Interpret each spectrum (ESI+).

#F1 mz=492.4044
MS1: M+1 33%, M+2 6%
> 57.0700 | 47 = C4H9+
> 60.0806 | 26
> 71.0855 | 49 = C5H11+
> 74.0963 | 12
> 85.1011 | 117 = C6H13+
> 102.1275 | 999
> 149.0234 | 47 = C8H5O3+
ID: Ion formula probably C30H54NO4+. Retention time: 17.8 min. Collision energy 30.

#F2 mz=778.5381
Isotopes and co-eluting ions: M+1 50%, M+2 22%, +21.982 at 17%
> 59.0500 | 25
> 86.0962 | 68 = C5H12N+
> 92.0077 | 32
> 124.9997 | 32
> 147.0078 | 33
> 184.0728 | 999 = C5H15NO4P+
> 228.7841 | 32
> 271.2099 | 29
> 288.1724 | 29
> 625.9577 | 38
ID: Lipid: PC 36:6 (C44H76NO8P, [M+H]+). Retention time: 17.6 min. Collision energy 30.

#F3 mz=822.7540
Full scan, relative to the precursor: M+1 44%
> 57.0700 | 745 = C4H9+
> 67.0541 | 664 = C5H7+
> 69.0698 | 518 = C5H9+
> 71.0855 | 772 = C5H11+
> 81.0698 | 828 = C6H9+
> 83.0852 | 587 = C6H11+
> 85.1010 | 555 = C6H13+
> 85.1061 | 218
> 93.0699 | 325 = C7H9+
> 95.0853 | 999 = C7H11+
> 97.1009 | 247 = C7H13+
> 109.1010 | 456 = C8H13+
> 111.1165 | 275 = C8H15+
> 121.1005 | 341 = C9H13+
> 126.0761 | 237
> 237.2236 | 234
> 475.5328 | 285
> 549.4843 | 619
> 551.5045 | 500
> 666.6102 | 252
ID: Level 3: TG 48:1 | C51H96O6 | [M+NH4]+. Retention time: 17.4 min. Collision energy 30.

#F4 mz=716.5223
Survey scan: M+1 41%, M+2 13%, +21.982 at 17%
> 53.9308 | 20
> 86.0961 | 74 = C5H12N+
> 92.0094 | 30
> 104.8806 | 21
> 124.9984 | 23
> 136.9592 | 23
> 168.9001 | 20
> 184.0729 | 999 = C5H15NO4P+
> 193.8092 | 21
> 194.9790 | 22
> 397.6670 | 26
> 677.7328 | 27
ID: Ion formula C39H75NO8P+; adduct and structure open. Retention time: 17.7 min. Collision energy 30.

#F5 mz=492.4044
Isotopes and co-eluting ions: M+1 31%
> 57.0698 | 26
> 60.0808 | 21
> 71.0854 | 21
> 85.1009 | 116 = C6H13+
> 92.0072 | 18
> 102.1275 | 999
> 149.0237 | 31
ID: Ion formula probably C30H54NO4+. Retention time: 17.5 min. Collision energy 30.

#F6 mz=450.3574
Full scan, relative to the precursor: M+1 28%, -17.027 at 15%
> 60.0809 | 999 = C3H10N+
> 71.0854 | 11
> 88.1117 | 13
> 92.0108 | 21
> 139.9340 | 11
> 149.0233 | 101 = C8H5O3+
> 167.0339 | 16
> 214.9858 | 19
> 251.1254 | 11
ID: Ion formula C27H48NO4+; adduct and structure open. Retention time: 17.5 min. Collision energy 30.

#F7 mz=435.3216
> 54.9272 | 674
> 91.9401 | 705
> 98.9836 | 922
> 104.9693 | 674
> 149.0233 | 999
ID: Not annotated. Retention time: 17.4 min. Collision energy 30.

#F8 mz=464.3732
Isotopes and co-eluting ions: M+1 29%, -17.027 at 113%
> 57.0700 | 45 = C4H9+
> 71.0855 | 12
> 74.0963 | 999 = C4H12N+
> 92.0077 | 21
> 149.0230 | 46 = C8H5O3+
> 167.0328 | 14
ID: Ion formula probably C28H50NO4+. Retention time: 17.8 min. Collision energy 30.

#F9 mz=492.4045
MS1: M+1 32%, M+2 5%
> 57.0698 | 23
> 60.0808 | 23
> 71.0855 | 34
> 74.0961 | 11
> 85.1010 | 106 = C6H13+
> 92.0072 | 20
> 102.1275 | 999
> 149.0233 | 39
ID: Ion formula probably C30H54NO4+. Retention time: 17.6 min. Collision energy 30.

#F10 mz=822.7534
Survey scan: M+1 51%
> 57.0787 | 295
> 67.0542 | 307 = C5H7+
> 69.0695 | 388 = C5H9+
> 71.0854 | 527 = C5H11+
> 81.0694 | 327 = C6H9+
> 83.0848 | 315 = C6H11+
> 85.1007 | 435 = C6H13+
> 92.0069 | 392
> 92.0110 | 374
> 95.0853 | 999 = C7H11+
> 97.1009 | 492 = C7H13+
> 102.9749 | 307
> 109.1011 | 534 = C8H13+
> 121.1012 | 334 = C9H13+
> 125.0121 | 300
> 321.0461 | 329
> 549.4790 | 379
> 621.5779 | 373
> 704.4148 | 370
ID: Ion formula probably C51H100NO6+. Retention time: 17.5 min. Collision energy 30.

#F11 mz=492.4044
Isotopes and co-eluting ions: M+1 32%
> 57.0699 | 17
> 60.0808 | 27
> 71.0854 | 15
> 74.0961 | 20
> 85.1011 | 89 = C6H13+
> 92.0077 | 23
> 102.1275 | 999
> 149.0237 | 23
ID: Ion formula probably C30H54NO4+. Retention time: 17.4 min. Collision energy 30.

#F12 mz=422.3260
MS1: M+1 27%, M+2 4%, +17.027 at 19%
> 57.0698 | 119 = C4H9+
> 69.9466 | 32
> 71.0855 | 163 = C5H11+
> 92.0115 | 31
> 115.8550 | 31
> 120.9382 | 34
> 149.0230 | 999 = C8H5O3+
> 167.0338 | 124 = C8H7O4+
> 198.1727 | 34
> 212.0797 | 36
> 282.8223 | 41
> 361.4046 | 34
ID: Likely formula C25H40O4 ([M+NH4]+, ion C25H44NO4+). Class: Benzene and substituted derivatives. Retention time: 17.6 min. Collision energy 30.

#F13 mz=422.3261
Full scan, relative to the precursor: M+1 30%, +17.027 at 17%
> 57.0700 | 122 = C4H9+
> 57.9887 | 27
> 60.0802 | 26
> 71.0855 | 130 = C5H11+
> 77.9607 | 28
> 83.0657 | 28
> 92.0065 | 65
> 92.0124 | 77
> 149.0229 | 999 = C8H5O3+
> 167.0337 | 168 = C8H7O4+
> 202.8067 | 34
> 242.9815 | 36
ID: Likely formula C25H40O4 ([M+NH4]+, ion C25H44NO4+). Retention time: 17.4 min. Collision energy 30.

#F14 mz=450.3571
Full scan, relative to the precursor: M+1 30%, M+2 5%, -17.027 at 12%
> 60.0809 | 999 = C3H10N+
> 70.0781 | 11
> 71.0857 | 14
> 88.1121 | 16
> 92.0108 | 11
> 103.0714 | 12
> 120.8983 | 11
> 141.9574 | 10
> 149.0228 | 77 = C8H5O3+
> 155.0696 | 15
> 167.0336 | 20
> 215.0550 | 12
ID: Ion formula C27H48NO4+; adduct and structure open. Retention time: 17.7 min. Collision energy 30.

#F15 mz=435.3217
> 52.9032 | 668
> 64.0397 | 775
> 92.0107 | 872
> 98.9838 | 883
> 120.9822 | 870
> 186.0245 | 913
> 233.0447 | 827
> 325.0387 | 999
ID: Unknown. Retention time: 17.3 min. Collision energy 30.

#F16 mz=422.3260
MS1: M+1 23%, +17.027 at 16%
> 57.0698 | 94 = C4H9+
> 65.9022 | 30
> 71.0854 | 137 = C5H11+
> 92.0095 | 33
> 149.0230 | 999 = C8H5O3+
> 167.0337 | 122 = C8H7O4+
ID: Likely formula C25H40O4 ([M+NH4]+, ion C25H44NO4+). Retention time: 17.5 min. Collision energy 30.

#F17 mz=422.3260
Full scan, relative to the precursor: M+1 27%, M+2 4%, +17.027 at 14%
> 57.0702 | 119 = C4H9+
> 60.0811 | 29
> 60.0869 | 32
> 68.0575 | 34
> 71.0855 | 172 = C5H11+
> 92.0106 | 48
> 145.9923 | 43
> 149.0233 | 999 = C8H5O3+
> 167.0347 | 158
> 190.9448 | 40
> 271.1499 | 40
> 272.1403 | 43
ID: Likely formula C25H40O4 ([M+NH4]+, ion C25H44NO4+). Retention time: 17.8 min. Collision energy 30.

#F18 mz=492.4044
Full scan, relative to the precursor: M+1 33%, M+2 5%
> 57.0699 | 35
> 60.0808 | 23
> 71.0855 | 48 = C5H11+
> 85.1010 | 108 = C6H13+
> 92.0117 | 14
> 102.1275 | 999
> 149.0237 | 31
ID: Ion formula probably C30H54NO4+. Retention time: 17.7 min. Collision energy 30.

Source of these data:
Sample origin: Mus musculus
MS platform: Thermo Q Exactive Orbitrap
Genotype: wild type
Dose: 100 uM
Treatment: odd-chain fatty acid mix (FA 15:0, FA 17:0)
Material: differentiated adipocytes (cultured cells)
Time: 96 h
Strain: 3T3-L1
Title: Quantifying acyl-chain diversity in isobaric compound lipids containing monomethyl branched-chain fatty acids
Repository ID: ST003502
